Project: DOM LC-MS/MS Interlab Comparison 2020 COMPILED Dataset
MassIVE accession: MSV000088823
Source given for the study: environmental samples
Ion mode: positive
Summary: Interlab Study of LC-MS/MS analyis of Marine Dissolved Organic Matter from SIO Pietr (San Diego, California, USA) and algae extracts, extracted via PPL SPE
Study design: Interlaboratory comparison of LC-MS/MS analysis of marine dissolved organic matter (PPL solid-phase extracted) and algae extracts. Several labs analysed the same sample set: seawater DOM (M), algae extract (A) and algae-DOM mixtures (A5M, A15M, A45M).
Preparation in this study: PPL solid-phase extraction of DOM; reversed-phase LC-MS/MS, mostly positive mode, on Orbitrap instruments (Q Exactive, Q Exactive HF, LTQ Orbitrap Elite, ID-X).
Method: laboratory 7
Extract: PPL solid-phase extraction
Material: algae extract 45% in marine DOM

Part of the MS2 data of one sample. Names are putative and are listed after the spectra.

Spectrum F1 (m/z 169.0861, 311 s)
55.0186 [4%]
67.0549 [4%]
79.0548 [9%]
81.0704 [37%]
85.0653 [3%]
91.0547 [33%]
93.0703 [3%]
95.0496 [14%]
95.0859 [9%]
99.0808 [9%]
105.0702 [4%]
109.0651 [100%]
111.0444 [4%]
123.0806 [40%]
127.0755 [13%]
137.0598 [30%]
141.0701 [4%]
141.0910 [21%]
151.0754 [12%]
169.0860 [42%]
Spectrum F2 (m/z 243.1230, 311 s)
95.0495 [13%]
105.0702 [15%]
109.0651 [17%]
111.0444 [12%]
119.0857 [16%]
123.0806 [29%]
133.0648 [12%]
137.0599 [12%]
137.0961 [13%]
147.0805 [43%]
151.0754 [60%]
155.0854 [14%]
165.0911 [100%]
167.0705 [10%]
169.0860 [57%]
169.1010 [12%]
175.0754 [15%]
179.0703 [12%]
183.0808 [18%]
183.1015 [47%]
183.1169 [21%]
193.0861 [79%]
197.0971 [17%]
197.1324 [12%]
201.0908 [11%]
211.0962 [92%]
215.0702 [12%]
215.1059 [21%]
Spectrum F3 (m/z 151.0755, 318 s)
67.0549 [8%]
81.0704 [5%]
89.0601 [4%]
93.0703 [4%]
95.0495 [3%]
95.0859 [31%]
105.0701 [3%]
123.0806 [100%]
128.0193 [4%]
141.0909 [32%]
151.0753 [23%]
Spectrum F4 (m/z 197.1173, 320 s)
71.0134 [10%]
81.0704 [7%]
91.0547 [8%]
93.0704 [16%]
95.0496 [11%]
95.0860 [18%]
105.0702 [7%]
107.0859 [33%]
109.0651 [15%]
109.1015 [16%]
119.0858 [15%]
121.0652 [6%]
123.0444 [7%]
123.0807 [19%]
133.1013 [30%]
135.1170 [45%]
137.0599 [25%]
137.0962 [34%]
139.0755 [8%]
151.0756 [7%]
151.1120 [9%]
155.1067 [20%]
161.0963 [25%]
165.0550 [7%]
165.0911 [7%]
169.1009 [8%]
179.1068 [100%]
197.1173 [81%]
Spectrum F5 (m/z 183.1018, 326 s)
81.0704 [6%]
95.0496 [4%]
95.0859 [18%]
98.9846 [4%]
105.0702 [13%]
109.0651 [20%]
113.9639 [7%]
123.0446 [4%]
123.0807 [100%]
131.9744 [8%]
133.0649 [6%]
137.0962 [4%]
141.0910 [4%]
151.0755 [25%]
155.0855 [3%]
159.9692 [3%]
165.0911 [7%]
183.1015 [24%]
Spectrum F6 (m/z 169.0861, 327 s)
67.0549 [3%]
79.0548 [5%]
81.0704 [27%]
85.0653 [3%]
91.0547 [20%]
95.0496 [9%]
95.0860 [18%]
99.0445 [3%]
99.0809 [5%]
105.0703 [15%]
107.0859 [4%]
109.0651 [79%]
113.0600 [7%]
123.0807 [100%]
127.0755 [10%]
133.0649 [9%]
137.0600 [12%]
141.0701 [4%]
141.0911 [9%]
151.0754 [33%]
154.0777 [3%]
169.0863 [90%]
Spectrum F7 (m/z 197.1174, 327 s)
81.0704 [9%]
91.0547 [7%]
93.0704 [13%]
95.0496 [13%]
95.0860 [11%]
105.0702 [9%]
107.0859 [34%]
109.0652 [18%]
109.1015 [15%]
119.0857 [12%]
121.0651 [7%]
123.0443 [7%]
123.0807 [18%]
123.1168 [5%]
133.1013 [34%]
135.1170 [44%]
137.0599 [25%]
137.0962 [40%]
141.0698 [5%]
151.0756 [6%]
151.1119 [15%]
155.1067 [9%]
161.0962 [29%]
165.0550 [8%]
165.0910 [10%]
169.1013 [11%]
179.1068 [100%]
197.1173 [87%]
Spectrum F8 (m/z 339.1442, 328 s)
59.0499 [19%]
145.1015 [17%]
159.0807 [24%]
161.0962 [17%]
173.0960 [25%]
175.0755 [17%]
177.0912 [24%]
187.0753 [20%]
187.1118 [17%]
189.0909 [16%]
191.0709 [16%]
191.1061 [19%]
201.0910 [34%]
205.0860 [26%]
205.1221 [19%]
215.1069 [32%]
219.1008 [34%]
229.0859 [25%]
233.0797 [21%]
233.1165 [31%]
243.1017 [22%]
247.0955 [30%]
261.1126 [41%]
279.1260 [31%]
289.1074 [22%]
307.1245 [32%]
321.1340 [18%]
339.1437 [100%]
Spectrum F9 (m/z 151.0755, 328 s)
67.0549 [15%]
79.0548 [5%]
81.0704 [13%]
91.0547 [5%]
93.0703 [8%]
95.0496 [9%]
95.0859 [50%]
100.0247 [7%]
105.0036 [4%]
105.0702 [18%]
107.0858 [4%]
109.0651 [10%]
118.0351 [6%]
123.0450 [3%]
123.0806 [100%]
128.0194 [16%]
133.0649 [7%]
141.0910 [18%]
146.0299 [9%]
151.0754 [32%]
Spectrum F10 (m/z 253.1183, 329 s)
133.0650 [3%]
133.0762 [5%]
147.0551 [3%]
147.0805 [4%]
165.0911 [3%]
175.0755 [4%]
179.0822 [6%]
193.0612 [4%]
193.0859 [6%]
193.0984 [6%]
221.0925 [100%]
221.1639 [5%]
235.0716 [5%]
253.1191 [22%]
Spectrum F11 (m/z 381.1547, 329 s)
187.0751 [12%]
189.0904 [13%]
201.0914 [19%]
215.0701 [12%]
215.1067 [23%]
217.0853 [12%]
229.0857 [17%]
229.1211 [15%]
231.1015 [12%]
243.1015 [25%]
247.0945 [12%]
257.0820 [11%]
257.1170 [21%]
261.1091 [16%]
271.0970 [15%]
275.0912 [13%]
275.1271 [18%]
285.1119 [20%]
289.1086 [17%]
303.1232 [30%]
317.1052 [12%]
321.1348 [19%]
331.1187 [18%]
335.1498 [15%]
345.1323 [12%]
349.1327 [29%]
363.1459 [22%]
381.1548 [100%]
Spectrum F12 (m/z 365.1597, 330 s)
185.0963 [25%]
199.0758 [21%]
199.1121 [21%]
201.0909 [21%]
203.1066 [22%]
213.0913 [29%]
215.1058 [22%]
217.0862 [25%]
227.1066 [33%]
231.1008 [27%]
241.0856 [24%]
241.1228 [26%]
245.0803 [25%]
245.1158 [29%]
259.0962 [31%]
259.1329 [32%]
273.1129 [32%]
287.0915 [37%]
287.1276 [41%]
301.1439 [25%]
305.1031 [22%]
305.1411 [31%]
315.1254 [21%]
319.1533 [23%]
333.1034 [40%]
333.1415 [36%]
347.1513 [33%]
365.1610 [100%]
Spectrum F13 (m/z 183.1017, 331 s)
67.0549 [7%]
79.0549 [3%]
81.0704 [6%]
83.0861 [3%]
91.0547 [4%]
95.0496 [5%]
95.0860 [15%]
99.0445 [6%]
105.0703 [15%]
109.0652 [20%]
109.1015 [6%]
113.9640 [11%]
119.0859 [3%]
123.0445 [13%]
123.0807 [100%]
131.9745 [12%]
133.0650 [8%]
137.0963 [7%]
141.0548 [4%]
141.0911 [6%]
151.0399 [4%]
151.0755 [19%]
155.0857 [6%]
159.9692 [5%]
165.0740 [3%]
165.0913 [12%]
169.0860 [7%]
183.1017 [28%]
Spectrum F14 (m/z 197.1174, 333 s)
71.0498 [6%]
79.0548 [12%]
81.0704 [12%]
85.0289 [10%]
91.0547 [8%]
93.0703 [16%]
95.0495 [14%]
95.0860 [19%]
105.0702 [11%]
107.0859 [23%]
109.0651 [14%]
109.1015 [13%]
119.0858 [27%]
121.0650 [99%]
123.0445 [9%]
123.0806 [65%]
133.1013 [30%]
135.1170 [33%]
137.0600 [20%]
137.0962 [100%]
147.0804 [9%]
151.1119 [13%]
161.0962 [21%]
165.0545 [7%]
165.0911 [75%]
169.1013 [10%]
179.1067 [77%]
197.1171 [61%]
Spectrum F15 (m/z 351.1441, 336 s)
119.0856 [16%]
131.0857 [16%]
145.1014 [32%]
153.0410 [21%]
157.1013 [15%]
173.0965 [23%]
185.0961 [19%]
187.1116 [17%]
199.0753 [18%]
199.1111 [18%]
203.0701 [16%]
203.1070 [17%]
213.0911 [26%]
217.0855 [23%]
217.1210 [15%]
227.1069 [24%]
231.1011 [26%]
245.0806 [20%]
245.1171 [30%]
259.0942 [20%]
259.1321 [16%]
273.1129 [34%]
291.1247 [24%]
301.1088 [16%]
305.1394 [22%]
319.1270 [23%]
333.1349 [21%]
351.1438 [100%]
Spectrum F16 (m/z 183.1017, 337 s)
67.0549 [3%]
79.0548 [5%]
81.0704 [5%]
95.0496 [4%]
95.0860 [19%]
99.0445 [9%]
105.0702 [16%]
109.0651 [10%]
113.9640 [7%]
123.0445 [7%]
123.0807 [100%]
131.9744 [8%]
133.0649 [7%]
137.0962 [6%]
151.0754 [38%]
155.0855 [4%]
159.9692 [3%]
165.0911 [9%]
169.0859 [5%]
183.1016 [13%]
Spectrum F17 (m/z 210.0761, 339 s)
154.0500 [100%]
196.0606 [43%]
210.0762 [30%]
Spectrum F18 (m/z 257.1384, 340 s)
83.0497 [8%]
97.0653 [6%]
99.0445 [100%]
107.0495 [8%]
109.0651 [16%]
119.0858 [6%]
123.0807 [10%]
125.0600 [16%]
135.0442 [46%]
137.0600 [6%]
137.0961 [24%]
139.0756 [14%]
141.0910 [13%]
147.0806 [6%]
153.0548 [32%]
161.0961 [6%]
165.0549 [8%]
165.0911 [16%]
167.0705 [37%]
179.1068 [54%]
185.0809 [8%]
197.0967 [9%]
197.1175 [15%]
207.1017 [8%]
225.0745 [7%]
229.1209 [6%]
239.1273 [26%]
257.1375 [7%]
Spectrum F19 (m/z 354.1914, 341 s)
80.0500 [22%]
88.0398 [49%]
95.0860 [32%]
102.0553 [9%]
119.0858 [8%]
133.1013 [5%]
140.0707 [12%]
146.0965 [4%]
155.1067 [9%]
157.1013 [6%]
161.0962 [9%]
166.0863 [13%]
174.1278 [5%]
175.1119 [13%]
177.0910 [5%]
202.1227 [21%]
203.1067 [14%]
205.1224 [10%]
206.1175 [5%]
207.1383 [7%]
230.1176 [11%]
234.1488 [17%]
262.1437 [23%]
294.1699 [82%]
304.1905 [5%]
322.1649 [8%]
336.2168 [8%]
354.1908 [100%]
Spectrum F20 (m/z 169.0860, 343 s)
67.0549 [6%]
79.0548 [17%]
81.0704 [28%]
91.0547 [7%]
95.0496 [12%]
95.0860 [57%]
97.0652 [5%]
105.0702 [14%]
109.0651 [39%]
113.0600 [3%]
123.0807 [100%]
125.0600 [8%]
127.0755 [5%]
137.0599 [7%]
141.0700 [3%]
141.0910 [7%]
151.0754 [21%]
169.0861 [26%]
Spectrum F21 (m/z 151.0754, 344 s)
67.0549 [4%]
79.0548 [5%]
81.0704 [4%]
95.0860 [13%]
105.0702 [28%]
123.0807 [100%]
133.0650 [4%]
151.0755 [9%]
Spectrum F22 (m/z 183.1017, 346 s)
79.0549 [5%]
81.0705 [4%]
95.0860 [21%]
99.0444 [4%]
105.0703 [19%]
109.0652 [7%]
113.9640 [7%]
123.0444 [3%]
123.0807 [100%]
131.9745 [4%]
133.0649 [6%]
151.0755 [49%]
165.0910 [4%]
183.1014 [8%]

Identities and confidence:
F1 (169.0861): Ion formula C9H13O3+; adduct and structure open.
Annotated peaks: 55.0186 = C3H3O+ loss of C6H10O2 | 79.0548 = C6H7+ loss of C3H6O3 | 81.0704 = C6H9+ loss of C3H4O3 | 91.0547 = C7H7+ loss of C2H6O3 | 95.0496 = C6H7O+ loss of C3H6O2 | 95.0859 = C7H11+ loss of C2H2O3 | 99.0808 = C6H11O+ loss of C3H2O2 | 109.0651 = C7H9O+ loss of C2H4O2 | 111.0444 = C6H7O2+ loss of C3H6O | 123.0806 = C8H11O+ loss of CH2O2 | 127.0755 = C7H11O2+ loss of C2H2O | 137.0598 = C8H9O2+ loss of CH4O | 141.0910 = C8H13O2+ loss of CO | 151.0754 = C9H11O2+ loss of H2O | 169.0860 = precursor
F2 (243.1230): Likely formula C12H18O5 ([M+H]+, ion C12H19O5+).
Annotated peaks: 95.0495 = C6H7O+ loss of C6H12O4 | 105.0702 = C8H9+ loss of C4H10O5 | 109.0651 = C7H9O+ loss of C5H10O4 | 111.0444 = C6H7O2+ loss of C6H12O3 | 119.0857 = C9H11+ loss of C3H8O5 | 123.0806 = C8H11O+ loss of C4H8O4 | 133.0648 = C9H9O+ loss of C3H10O4 | 137.0599 = C8H9O2+ loss of C4H10O3 | 137.0961 = C9H13O+ loss of C3H6O4 | 147.0805 = C10H11O+ loss of C2H8O4 | 151.0754 = C9H11O2+ loss of C3H8O3 | 165.0911 = C10H13O2+ loss of C2H6O3 | 167.0705 = C9H11O3+ loss of C3H8O2 | 169.0860 = C9H13O3+ loss of C3H6O2 | 175.0754 = C11H11O2+ loss of CH8O3 | 179.0703 = C10H11O3+ loss of C2H8O2 | 183.1015 = C10H15O3+ loss of C2H4O2 | 193.0861 = C11H13O3+ loss of CH6O2 | 211.0962 = C11H15O4+ loss of CH4O
F3 (151.0755): Ion formula C9H11O2+; adduct and structure open.
Annotated peaks: 67.0549 = C5H7+ loss of C4H4O2 | 81.0704 = C6H9+ loss of C3H2O2 | 95.0859 = C7H11+ loss of C2O2 | 123.0806 = C8H11O+ loss of CO | 151.0753 = precursor
F4 (197.1173): Formula C11H16O3, ion [M+H]+. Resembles Loliolide (CC1(C)CC(O)CC2(C)OC(=O)C=C12) but not peak for peak; possibly an isomer.
Annotated peaks: 81.0704 = C6H9+ loss of C5H8O3 | 91.0547 = C7H7+ loss of C4H10O3 | 93.0704 = C7H9+ loss of C4H8O3 | 95.0496 = C6H7O+ loss of C5H10O2 | 95.0860 = C7H11+ loss of C4H6O3 | 105.0702 = C8H9+ loss of C3H8O3 | 107.0859 = C8H11+ loss of C3H6O3 | 109.0651 = C7H9O+ loss of C4H8O2 | 109.1015 = C8H13+ loss of C3H4O3 | 119.0858 = C9H11+ loss of C2H6O3 | 121.0652 = C8H9O+ loss of C3H8O2 | 123.0444 = C7H7O2+ loss of C4H10O | 123.0807 = C8H11O+ loss of C3H6O2 | 133.1013 = C10H13+ loss of CH2O2 + H2O | 135.1170 = C10H15+ loss of CH2O3 | 137.0599 = C8H9O2+ loss of C3H8O | 137.0962 = C9H13O+ loss of C2H4O2 | 151.0756 = C9H11O2+ loss of C2H6O | 151.1120 = C10H15O+ loss of CH2O2 | 161.0963 = C11H13O+ loss of 2 H2O | 179.1068 = C11H15O2+ loss of H2O | 197.1173 = precursor
F5 (183.1018): Ion formula C10H15O3+; adduct and structure open.
Annotated peaks: 81.0704 = C6H9+ loss of C4H6O3 | 95.0496 = C6H7O+ loss of C4H8O2 | 95.0859 = C7H11+ loss of C3H4O3 | 105.0702 = C8H9+ loss of C2H6O3 | 109.0651 = C7H9O+ loss of C3H6O2 | 123.0446 = C7H7O2+ loss of C3H8O | 123.0807 = C8H11O+ loss of C2H4O2 | 133.0649 = C9H9O+ loss of CH6O2 | 137.0962 = C9H13O+ loss of CH2O2 | 141.0910 = C8H13O2+ loss of C2H2O | 151.0755 = C9H11O2+ loss of CH4O | 165.0911 = C10H13O2+ loss of H2O | 183.1015 = precursor
F6 (169.0861): Ion formula C9H13O3+; adduct and structure open.
Annotated peaks: 79.0548 = C6H7+ loss of C3H6O3 | 81.0704 = C6H9+ loss of C3H4O3 | 91.0547 = C7H7+ loss of C2H6O3 | 95.0496 = C6H7O+ loss of C3H6O2 | 95.0860 = C7H11+ loss of C2H2O3 | 99.0809 = C6H11O+ loss of C3H2O2 | 105.0703 = C8H9+ loss of CH2O2 + H2O | 107.0859 = C8H11+ loss of CH2O3 | 109.0651 = C7H9O+ loss of C2H4O2 | 113.0600 = C6H9O2+ loss of C3H4O | 123.0807 = C8H11O+ loss of CH2O2 | 127.0755 = C7H11O2+ loss of C2H2O | 133.0649 = C9H9O+ loss of 2 H2O | 137.0600 = C8H9O2+ loss of CH4O | 141.0911 = C8H13O2+ loss of CO | 151.0754 = C9H11O2+ loss of H2O | 169.0863 = precursor
Candidates for C9H12O3 [M+H]+, with the chance of each: 3-methyl-2-(3-oxobutyl)-2H-furan-5-one, CC(=O)CCC1OC(=O)C=C1C 18% | Epoxyoxophorone, CC1(C)CC(=O)C2OC2(C)C1=O 4% | 2-(3-oxobutyl)cyclopentane-1,3-dione, CC(=O)CCC1C(=O)CCC1=O 3% | CC(=O)CCC1=C(C)COC1=O (in silico) 3% | something else 72%
F7 (197.1174): Level 3: C11H16O3 | [M+H]+ | Loliolide or isomer | CC1(C)CC(O)CC2(C)OC(=O)C=C12.
Annotated peaks: 81.0704 = C6H9+ loss of C5H8O3 | 91.0547 = C7H7+ loss of C4H10O3 | 93.0704 = C7H9+ loss of C4H8O3 | 95.0496 = C6H7O+ loss of C5H10O2 | 95.0860 = C7H11+ loss of C4H6O3 | 105.0702 = C8H9+ loss of C3H8O3 | 107.0859 = C8H11+ loss of C3H6O3 | 109.0652 = C7H9O+ loss of C4H8O2 | 109.1015 = C8H13+ loss of C3H4O3 | 119.0857 = C9H11+ loss of C2H6O3 | 121.0651 = C8H9O+ loss of C3H8O2 | 123.0443 = C7H7O2+ loss of C4H10O | 123.0807 = C8H11O+ loss of C3H6O2 | 123.1168 = C9H15+ loss of C2H2O3 | 133.1013 = C10H13+ loss of CH2O2 + H2O | 135.1170 = C10H15+ loss of CH2O3 | 137.0599 = C8H9O2+ loss of C3H8O | 137.0962 = C9H13O+ loss of C2H4O2 | 151.0756 = C9H11O2+ loss of C2H6O | 151.1119 = C10H15O+ loss of CH2O2 | 161.0962 = C11H13O+ loss of 2 H2O | 179.1068 = C11H15O2+ loss of H2O | 197.1173 = precursor
F8 (339.1442): Likely formula C17H22O7 ([M+H]+, ion C17H23O7+).
Annotated peaks: 59.0499 = C3H7O+ | 145.1015 = C11H13+ loss of C6H10O7 | 159.0807 = C11H11O+ loss of C6H12O6 | 161.0962 = C11H13O+ loss of C6H10O6 | 173.0960 = C12H13O+ loss of C5H10O6 | 175.0755 = C11H11O2+ loss of C6H12O5 | 177.0912 = C11H13O2+ loss of C6H10O5 | 187.0753 = C12H11O2+ loss of C5H12O5 | 187.1118 = C13H15O+ loss of C4H8O6 | 189.0909 = C12H13O2+ loss of C5H10O5 | 191.0709 = C11H11O3+ loss of C6H12O4 | 201.0910 = C13H13O2+ loss of C4H10O5 | 205.0860 = C12H13O3+ loss of C5H10O4 | 205.1221 = C13H17O2+ loss of C4H6O5 | 215.1069 = C14H15O2+ loss of C3H8O5 | 229.0859 = C14H13O3+ loss of C3H10O4 | 243.1017 = C15H15O3+ loss of C2H8O4 | 261.1126 = C15H17O4+ loss of C2H6O3 | 289.1074 = C16H17O5+ loss of CH6O2 | 321.1340 = C17H21O6+ loss of H2O | 339.1437 = precursor
F9 (151.0755): Ion formula C9H11O2+; adduct and structure open.
Annotated peaks: 67.0549 = C5H7+ loss of C4H4O2 | 79.0548 = C6H7+ loss of C3H4O2 | 81.0704 = C6H9+ loss of C3H2O2 | 91.0547 = C7H7+ loss of C2H4O2 | 93.0703 = C7H9+ loss of C2H2O2 | 95.0496 = C6H7O+ loss of C3H4O | 95.0859 = C7H11+ loss of C2O2 | 105.0702 = C8H9+ loss of CH2O2 | 107.0858 = C8H11+ loss of CO2 | 109.0651 = C7H9O+ loss of C2H2O | 123.0806 = C8H11O+ loss of CO | 133.0649 = C9H9O+ loss of H2O | 151.0754 = precursor
F10 (253.1183): Likely formula C12H16N2O4 ([M+H]+, ion C12H17N2O4+).
Annotated peaks: 133.0762 = C8H9N2+ loss of C4H8O4 | 147.0805 = C10H11O+ loss of C2H6N2O3 | 175.0755 = C11H11O2+ loss of CH6N2O2 | 179.0822 = C9H11N2O2+ loss of C3H6O2 | 193.0612 = C9H9N2O3+ loss of C3H8O | 193.0859 = C11H13O3+ loss of CH4N2O | 193.0984 = C10H13N2O2+ loss of C2H4O2 | 221.0925 = C11H13N2O3+ loss of CH4O | 253.1191 = precursor
F11 (381.1547): Likely formula C19H24O8 ([M+H]+, ion C19H25O8+).
Annotated peaks: 187.0751 = C12H11O2+ loss of C7H14O6 | 201.0914 = C13H13O2+ loss of C6H12O6 | 215.0701 = C13H11O3+ loss of C6H14O5 | 215.1067 = C14H15O2+ loss of C5H10O6 | 229.0857 = C14H13O3+ loss of C5H12O5 | 231.1015 = C14H15O3+ loss of C5H10O5 | 243.1015 = C15H15O3+ loss of C4H10O5 | 257.1170 = C16H17O3+ loss of C3H8O5 | 271.0970 = C16H15O4+ loss of C3H10O4 | 289.1086 = C16H17O5+ loss of C3H8O3 | 303.1232 = C17H19O5+ loss of C2H6O3 | 321.1348 = C17H21O6+ loss of C2H4O2 | 331.1187 = C18H19O6+ loss of CH6O2 | 335.1498 = C18H23O6+ loss of CH2O2 | 363.1459 = C19H23O7+ loss of H2O | 381.1548 = precursor
F12 (365.1597): Likely formula C19H24O7 ([M+H]+, ion C19H25O7+).
Annotated peaks: 185.0963 = C13H13O+ loss of C6H12O6 | 199.0758 = C13H11O2+ loss of C6H14O5 | 199.1121 = C14H15O+ loss of C5H10O6 | 201.0909 = C13H13O2+ loss of C6H12O5 | 203.1066 = C13H15O2+ loss of C6H10O5 | 213.0913 = C14H13O2+ loss of C5H12O5 | 217.0862 = C13H13O3+ loss of C6H12O4 | 227.1066 = C15H15O2+ loss of C4H10O5 | 241.1228 = C16H17O2+ loss of C3H8O5 | 259.0962 = C15H15O4+ loss of C4H10O3 | 259.1329 = C16H19O3+ loss of C3H6O4 | 273.1129 = C16H17O4+ loss of C3H8O3 | 287.0915 = C16H15O5+ loss of C3H10O2 | 287.1276 = C17H19O4+ loss of C2H6O3 | 301.1439 = C18H21O4+ loss of CH2O2 + H2O | 305.1031 = C16H17O6+ loss of C3H8O | 365.1610 = precursor
F13 (183.1017): Ion formula C10H15O3+; adduct and structure open.
Annotated peaks: 67.0549 = C5H7+ loss of C5H8O3 | 81.0704 = C6H9+ loss of C4H6O3 | 95.0496 = C6H7O+ loss of C4H8O2 | 95.0860 = C7H11+ loss of C3H4O3 | 99.0445 = C5H7O2+ loss of C5H8O | 105.0703 = C8H9+ loss of C2H6O3 | 109.0652 = C7H9O+ loss of C3H6O2 | 109.1015 = C8H13+ loss of C2H2O3 | 123.0445 = C7H7O2+ loss of C3H8O | 123.0807 = C8H11O+ loss of C2H4O2 | 133.0650 = C9H9O+ loss of CH6O2 | 137.0963 = C9H13O+ loss of CH2O2 | 141.0911 = C8H13O2+ loss of C2H2O | 151.0755 = C9H11O2+ loss of CH4O | 165.0913 = C10H13O2+ loss of H2O | 169.0860 = C9H13O3+ loss of CH2 | 183.1017 = precursor
F14 (197.1174): Ion formula C11H17O3+; adduct and structure open.
Annotated peaks: 71.0498 = C4H7O+ loss of C7H10O2 | 79.0548 = C6H7+ loss of C5H10O3 | 81.0704 = C6H9+ loss of C5H8O3 | 85.0289 = C4H5O2+ loss of C7H12O | 91.0547 = C7H7+ loss of C4H10O3 | 93.0703 = C7H9+ loss of C4H8O3 | 95.0495 = C6H7O+ loss of C5H10O2 | 95.0860 = C7H11+ loss of C4H6O3 | 105.0702 = C8H9+ loss of C3H8O3 | 107.0859 = C8H11+ loss of C3H6O3 | 109.0651 = C7H9O+ loss of C4H8O2 | 109.1015 = C8H13+ loss of C3H4O3 | 119.0858 = C9H11+ loss of C2H6O3 | 121.0650 = C8H9O+ loss of C3H8O2 | 123.0445 = C7H7O2+ loss of C4H10O | 123.0806 = C8H11O+ loss of C3H6O2 | 133.1013 = C10H13+ loss of CH2O2 + H2O | 135.1170 = C10H15+ loss of CH2O3 | 137.0600 = C8H9O2+ loss of C3H8O | 137.0962 = C9H13O+ loss of C2H4O2 | 147.0804 = C10H11O+ loss of CH6O2 | 151.1119 = C10H15O+ loss of CH2O2 | 161.0962 = C11H13O+ loss of 2 H2O | 165.0911 = C10H13O2+ loss of CH4O | 179.1067 = C11H15O2+ loss of H2O | 197.1171 = precursor
F15 (351.1441): Likely formula C18H22O7 ([M+H]+, ion C18H23O7+).
Annotated peaks: 119.0856 = C9H11+ | 131.0857 = C10H11+ | 145.1014 = C11H13+ | 157.1013 = C12H13+ loss of C6H10O7 | 173.0965 = C12H13O+ loss of C6H10O6 | 185.0961 = C13H13O+ loss of C5H10O6 | 187.1116 = C13H15O+ loss of C5H8O6 | 199.0753 = C13H11O2+ loss of C5H12O5 | 203.0701 = C12H11O3+ loss of C6H12O4 | 203.1070 = C13H15O2+ loss of C5H8O5 | 213.0911 = C14H13O2+ loss of C4H10O5 | 227.1069 = C15H15O2+ loss of C3H8O5 | 245.0806 = C14H13O4+ loss of C4H10O3 | 245.1171 = C15H17O3+ loss of C3H6O4 | 273.1129 = C16H17O4+ loss of C2H6O3 | 301.1088 = C17H17O5+ loss of CH6O2 | 305.1394 = C17H21O5+ loss of CH2O2 | 333.1349 = C18H21O6+ loss of H2O | 351.1438 = precursor
F16 (183.1017): Ion formula C10H15O3+; adduct and structure open.
Annotated peaks: 79.0548 = C6H7+ loss of C4H8O3 | 81.0704 = C6H9+ loss of C4H6O3 | 95.0496 = C6H7O+ loss of C4H8O2 | 95.0860 = C7H11+ loss of C3H4O3 | 99.0445 = C5H7O2+ loss of C5H8O | 105.0702 = C8H9+ loss of C2H6O3 | 109.0651 = C7H9O+ loss of C3H6O2 | 123.0445 = C7H7O2+ loss of C3H8O | 123.0807 = C8H11O+ loss of C2H4O2 | 133.0649 = C9H9O+ loss of CH6O2 | 137.0962 = C9H13O+ loss of CH2O2 | 151.0754 = C9H11O2+ loss of CH4O | 165.0911 = C10H13O2+ loss of H2O | 169.0859 = C9H13O3+ loss of CH2 | 183.1016 = precursor
F17 (210.0761): Ion formula C10H12NO4+; adduct and structure open.
Annotated peaks: 154.0500 = C7H8NO3+ loss of C3H4O | 196.0606 = C9H10NO4+ loss of CH2 | 210.0762 = precursor
F18 (257.1384): Likely formula C13H20O5 ([M+H]+, ion C13H21O5+).
Annotated peaks: 83.0497 = C5H7O+ loss of C8H14O4 | 97.0653 = C6H9O+ loss of C7H12O4 | 99.0445 = C5H7O2+ loss of C8H14O3 | 107.0495 = C7H7O+ loss of C6H14O4 | 109.0651 = C7H9O+ loss of C6H12O4 | 119.0858 = C9H11+ loss of C4H10O5 | 123.0807 = C8H11O+ loss of C5H10O4 | 125.0600 = C7H9O2+ loss of C6H12O3 | 135.0442 = C8H7O2+ loss of C5H14O3 | 137.0600 = C8H9O2+ loss of C5H12O3 | 137.0961 = C9H13O+ loss of C4H8O4 | 139.0756 = C8H11O2+ loss of C5H10O3 | 141.0910 = C8H13O2+ loss of C5H8O3 | 147.0806 = C10H11O+ loss of C3H10O4 | 153.0548 = C8H9O3+ loss of C5H12O2 | 161.0961 = C11H13O+ loss of C2H8O4 | 165.0911 = C10H13O2+ loss of C3H8O3 | 167.0705 = C9H11O3+ loss of C4H10O2 | 179.1068 = C11H15O2+ loss of C2H6O3 | 185.0809 = C9H13O4+ loss of C4H8O | 197.1175 = C11H17O3+ loss of C2H4O2 | 207.1017 = C12H15O3+ loss of CH6O2 | 257.1375 = precursor
F19 (354.1914): Likely formula C18H27NO6 ([M+H]+, ion C18H28NO6+).
Annotated peaks: 80.0500 = C5H6N+ | 88.0398 = C3H6NO2+ | 95.0860 = C7H11+ | 102.0553 = C4H8NO2+ | 119.0858 = C9H11+ | 133.1013 = C10H13+ | 140.0707 = C7H10NO2+ | 146.0965 = C10H12N+ | 155.1067 = C9H15O2+ loss of C9H13NO4 | 157.1013 = C12H13+ loss of C6H15NO6 | 161.0962 = C11H13O+ loss of C7H15NO5 | 166.0863 = C9H12NO2+ loss of C9H16O4 | 174.1278 = C12H16N+ loss of C6H12O6 | 175.1119 = C12H15O+ loss of C6H13NO5 | 177.0910 = C11H13O2+ loss of C7H15NO4 | 202.1227 = C13H16NO+ loss of C5H12O5 | 203.1067 = C13H15O2+ loss of C5H13NO4 | 205.1224 = C13H17O2+ loss of C5H11NO4 | 206.1175 = C12H16NO2+ loss of C6H12O4 | 207.1383 = C13H19O2+ loss of C5H9NO4 | 234.1488 = C14H20NO2+ loss of C4H8O4 | 262.1437 = C15H20NO3+ loss of C3H8O3 | 294.1699 = C16H24NO4+ loss of C2H4O2 | 322.1649 = C17H24NO5+ loss of CH4O | 354.1908 = precursor
Candidates for C18H27NO6 [M+H]+, with the chance of each: COC(=O)CC1C(C(C)=CC=CC(C)C(=O)OC)CNC1C(=O)OC (in silico) 14% | something else 86%
F20 (169.0860): Ion formula C9H13O3+; adduct and structure open.
Annotated peaks: 67.0549 = C5H7+ loss of C4H6O3 | 79.0548 = C6H7+ loss of C3H6O3 | 81.0704 = C6H9+ loss of C3H4O3 | 91.0547 = C7H7+ loss of C2H6O3 | 95.0496 = C6H7O+ loss of C3H6O2 | 95.0860 = C7H11+ loss of C2H2O3 | 97.0652 = C6H9O+ loss of C3H4O2 | 105.0702 = C8H9+ loss of CH2O2 + H2O | 109.0651 = C7H9O+ loss of C2H4O2 | 123.0807 = C8H11O+ loss of CH2O2 | 125.0600 = C7H9O2+ loss of C2H4O | 127.0755 = C7H11O2+ loss of C2H2O | 137.0599 = C8H9O2+ loss of CH4O | 141.0910 = C8H13O2+ loss of CO | 151.0754 = C9H11O2+ loss of H2O | 169.0861 = precursor
Candidates for C9H12O3 [M+H]+, with the chance of each: 3-methyl-2-(3-oxobutyl)-2H-furan-5-one, CC(=O)CCC1OC(=O)C=C1C 9% | Epoxyoxophorone, CC1(C)CC(=O)C2OC2(C)C1=O 4% | 2-(3-oxobutyl)cyclopentane-1,3-dione, CC(=O)CCC1C(=O)CCC1=O 3% | CC(=O)CCC1=C(C)COC1=O (in silico) 3% | something else 81%
F21 (151.0754): Ion formula C9H11O2+; adduct and structure open.
Annotated peaks: 67.0549 = C5H7+ loss of C4H4O2 | 79.0548 = C6H7+ loss of C3H4O2 | 95.0860 = C7H11+ loss of C2O2 | 105.0702 = C8H9+ loss of CH2O2 | 123.0807 = C8H11O+ loss of CO | 133.0650 = C9H9O+ loss of H2O | 151.0755 = precursor
F22 (183.1017): Ion formula C10H15O3+; adduct and structure open.
Annotated peaks: 79.0549 = C6H7+ loss of C4H8O3 | 95.0860 = C7H11+ loss of C3H4O3 | 99.0444 = C5H7O2+ loss of C5H8O | 105.0703 = C8H9+ loss of C2H6O3 | 109.0652 = C7H9O+ loss of C3H6O2 | 123.0807 = C8H11O+ loss of C2H4O2 | 133.0649 = C9H9O+ loss of CH6O2 | 151.0755 = C9H11O2+ loss of CH4O | 183.1014 = precursor
